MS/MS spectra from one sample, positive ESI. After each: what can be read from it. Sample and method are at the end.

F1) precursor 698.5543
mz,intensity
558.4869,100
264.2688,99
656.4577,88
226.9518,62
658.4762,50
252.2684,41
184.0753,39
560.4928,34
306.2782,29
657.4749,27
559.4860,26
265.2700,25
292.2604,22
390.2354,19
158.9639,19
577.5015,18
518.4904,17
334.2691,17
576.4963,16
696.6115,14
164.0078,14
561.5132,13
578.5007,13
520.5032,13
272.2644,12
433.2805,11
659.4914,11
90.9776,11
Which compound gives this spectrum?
hexosylceramide; HexCer 18:1;O2/16:1; C40H75NO8; [M+H]+. Observed at 7.0 min.
Peaks: 252.2684 C17H34N+; 264.2688 C18H34N+; 306.2782 C20H36NO+; 433.2805 C22H41O8+; 518.4904 C34H64NO2+; 520.5032 C38H64+•; 561.5132 C36H67NO3+•; 576.4963 C36H66NO4+; 577.5015 C33H69O7+; 578.5007 C32H68NO7+

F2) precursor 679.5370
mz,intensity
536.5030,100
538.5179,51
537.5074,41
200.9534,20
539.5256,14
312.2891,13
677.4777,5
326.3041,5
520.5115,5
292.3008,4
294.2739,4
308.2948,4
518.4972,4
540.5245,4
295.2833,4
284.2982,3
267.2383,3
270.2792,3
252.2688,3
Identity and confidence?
[M+H]+ of PE-Cer 34:0;O3, C36H75N2O7P. Observed at 7.0 min.
Peaks: 292.3008 C20H38N+; 308.2948 C20H38NO+; 312.2891 C19H38NO2+; 326.3041 C20H40NO2+; 520.5115 C34H66NO2+; 536.5030 C34H66NO3+; 538.5179 C34H68NO3+

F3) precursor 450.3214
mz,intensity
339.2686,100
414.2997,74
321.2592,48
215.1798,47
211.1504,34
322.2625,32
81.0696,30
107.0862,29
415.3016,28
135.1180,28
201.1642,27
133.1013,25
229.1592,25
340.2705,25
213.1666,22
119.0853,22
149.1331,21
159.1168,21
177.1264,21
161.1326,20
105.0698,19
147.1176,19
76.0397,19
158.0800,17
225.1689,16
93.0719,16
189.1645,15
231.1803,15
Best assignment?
[M+H]+ of C26H43NO5. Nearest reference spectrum Glycoursodeoxycholic acid, CC(CCC(=O)NCC(=O)O)C1CCC2C3C(O)CC4CC(O)CCC4(C)C3CCC12C; the fit is partial, so an isomer is as likely. The spectrum does not separate it from glycodeoxycholic acid (CC(CCC(=O)NCC(=O)O)C1CCC2C3CCC4CC(O)CCC4(C)C3CC(O)C12C). Class: Steroids and steroid derivatives. Observed at 5.1 min.
Peaks: 76.0397 C2H6NO2+; 81.0696 C6H9+; 105.0698 C8H9+; 107.0862 C8H11+; 119.0853 C9H11+; 133.1013 C10H13+; 147.1176 C11H15+; 149.1331 C11H17+; 159.1168 C12H15+; 161.1326 C12H17+; 177.1264 C12H17O+; 189.1645 C14H21+; 201.1642 C15H21+; 215.1798 C16H23+; 229.1592 C16H21O+; 321.2592 C24H33+; 339.2686 C24H35O+; 414.2997 C26H40NO3+

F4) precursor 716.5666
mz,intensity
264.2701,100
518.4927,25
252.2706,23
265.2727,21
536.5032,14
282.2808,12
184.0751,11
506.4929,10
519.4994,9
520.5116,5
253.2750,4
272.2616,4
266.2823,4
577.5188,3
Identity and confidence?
C40H78NO9+; most likely C40H77NO9 as [M+H]+. No structure assigned. Observed at 6.9 min.
Peaks: 184.0751 C12H10NO+; 264.2701 C18H34N+; 506.4929 C33H64NO2+; 518.4927 C34H64NO2+; 520.5116 C34H66NO2+; 536.5032 C34H66NO3+

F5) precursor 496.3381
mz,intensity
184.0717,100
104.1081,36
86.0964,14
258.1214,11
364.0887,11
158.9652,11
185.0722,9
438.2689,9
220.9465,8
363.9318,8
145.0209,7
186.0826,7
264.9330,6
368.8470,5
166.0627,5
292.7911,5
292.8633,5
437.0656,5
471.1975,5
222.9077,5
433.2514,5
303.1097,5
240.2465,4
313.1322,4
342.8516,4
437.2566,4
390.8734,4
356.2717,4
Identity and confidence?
Fragments are those of a lysophosphatidylcholine. Mass fits LPC 16:0, C24H50NO7P, as [M+H]+. Observed at 6.2 min.
Peaks: 86.0964 C5H12N+; 166.0627 C5H13NO3P+

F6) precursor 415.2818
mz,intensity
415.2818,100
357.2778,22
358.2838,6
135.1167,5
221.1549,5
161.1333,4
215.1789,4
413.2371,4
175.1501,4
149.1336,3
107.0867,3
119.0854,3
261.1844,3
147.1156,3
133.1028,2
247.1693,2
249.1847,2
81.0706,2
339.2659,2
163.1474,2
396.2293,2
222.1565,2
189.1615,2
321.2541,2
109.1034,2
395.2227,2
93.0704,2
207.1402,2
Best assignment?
Composition C24H40NaO4+; not identified further. Likely class: Steroids and steroid derivatives. Observed at 5.9 min.
Peaks: 81.0706 C6H9+; 93.0704 C7H9+; 119.0854 C9H11+; 135.1167 C10H15+; 161.1333 C12H17+; 163.1474 C12H19+; 215.1789 C16H23+; 221.1549 C14H21O2+; 247.1693 C16H23O2+; 249.1847 C16H25O2+; 261.1844 C17H25O2+; 339.2659 C22H36NaO+; 415.2818 C24H40NaO4+ (precursor)

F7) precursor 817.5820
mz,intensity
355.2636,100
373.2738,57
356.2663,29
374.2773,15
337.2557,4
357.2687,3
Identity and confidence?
Composition C48H81O10+; not identified further. Likely class: Steroids and steroid derivatives. Observed at 4.8 min.
Structure candidates for C24H40O5 [2M+H]+, most likely first: cholic acid, CC(CCC(=O)O)C1CCC2C3C(O)CC4CC(O)CCC4(C)C3CC(O)C12C, p=30%; other, p=70%
Peaks: 355.2636 C24H35O2+; 373.2738 C24H37O3+

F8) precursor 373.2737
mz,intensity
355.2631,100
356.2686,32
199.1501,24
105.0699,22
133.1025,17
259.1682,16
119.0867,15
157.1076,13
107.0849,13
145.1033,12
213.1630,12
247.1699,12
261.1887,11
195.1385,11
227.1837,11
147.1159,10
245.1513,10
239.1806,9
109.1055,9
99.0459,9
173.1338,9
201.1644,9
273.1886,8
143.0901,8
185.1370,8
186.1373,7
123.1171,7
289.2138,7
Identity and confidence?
Composition C24H37O3+; not identified further. Likely class: Steroids and steroid derivatives. Observed at 5.6 min.
Peaks: 105.0699 C8H9+; 107.0849 C8H11+; 123.1171 C9H15+; 147.1159 C11H15+; 195.1385 C12H19O2+; 201.1644 C15H21+; 213.1630 C16H21+; 239.1806 C18H23+; 247.1699 C16H23O2+; 259.1682 C17H23O2+; 355.2631 C24H35O2+

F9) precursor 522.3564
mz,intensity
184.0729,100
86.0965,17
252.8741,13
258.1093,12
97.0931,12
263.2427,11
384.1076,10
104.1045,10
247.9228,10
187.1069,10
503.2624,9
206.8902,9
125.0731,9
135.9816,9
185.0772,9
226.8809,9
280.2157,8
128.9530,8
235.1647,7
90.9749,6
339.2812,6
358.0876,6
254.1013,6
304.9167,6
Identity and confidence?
Composition C26H53NO7P+; not identified further. Likely class: Glycerophospholipids. Observed at 6.4 min.
Peaks: 86.0965 C5H12N+; 184.0729 C5H15NO4P+; 258.1093 C8H21NO6P+

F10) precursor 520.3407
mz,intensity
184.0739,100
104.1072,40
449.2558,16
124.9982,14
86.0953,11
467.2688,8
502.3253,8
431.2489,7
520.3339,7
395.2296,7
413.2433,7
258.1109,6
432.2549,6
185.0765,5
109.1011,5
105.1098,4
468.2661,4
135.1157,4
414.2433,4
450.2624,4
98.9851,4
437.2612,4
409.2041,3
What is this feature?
Lipid: LPC 18:2 (C26H50NO7P, [M+H]+). Observed at 6.0 min.
Peaks: 104.1072 C5H14NO+; 109.1011 C8H13+; 184.0739 C5H15NO4P+; 520.3339 C26H51NO7P+ (precursor)

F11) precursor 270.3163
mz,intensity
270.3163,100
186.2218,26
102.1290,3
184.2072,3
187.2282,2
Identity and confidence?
Composition C18H40N+; not identified further. Likely class: Organonitrogen compounds. Observed at 5.4 min.
Peaks: 186.2218 C12H28N+; 270.3163 C18H40N+ (precursor)

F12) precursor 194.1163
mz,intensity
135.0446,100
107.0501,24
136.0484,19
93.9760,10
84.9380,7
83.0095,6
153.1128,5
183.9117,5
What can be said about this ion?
Composition C11H16NO2+; not identified further. Observed at 6.1 min.
Peaks: 107.0501 C7H7O+; 135.0446 C8H7O2+

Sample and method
Organism: Prevotella melaninogenica
Instrument: maXis
Strain: Prevotella melaninogenica D18
Method: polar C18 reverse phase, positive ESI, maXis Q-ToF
Medium: fecal culture medium with bile salts
Time: 72 h anaerobic incubation
Material: bacterial culture
Extract: methanol
Dataset: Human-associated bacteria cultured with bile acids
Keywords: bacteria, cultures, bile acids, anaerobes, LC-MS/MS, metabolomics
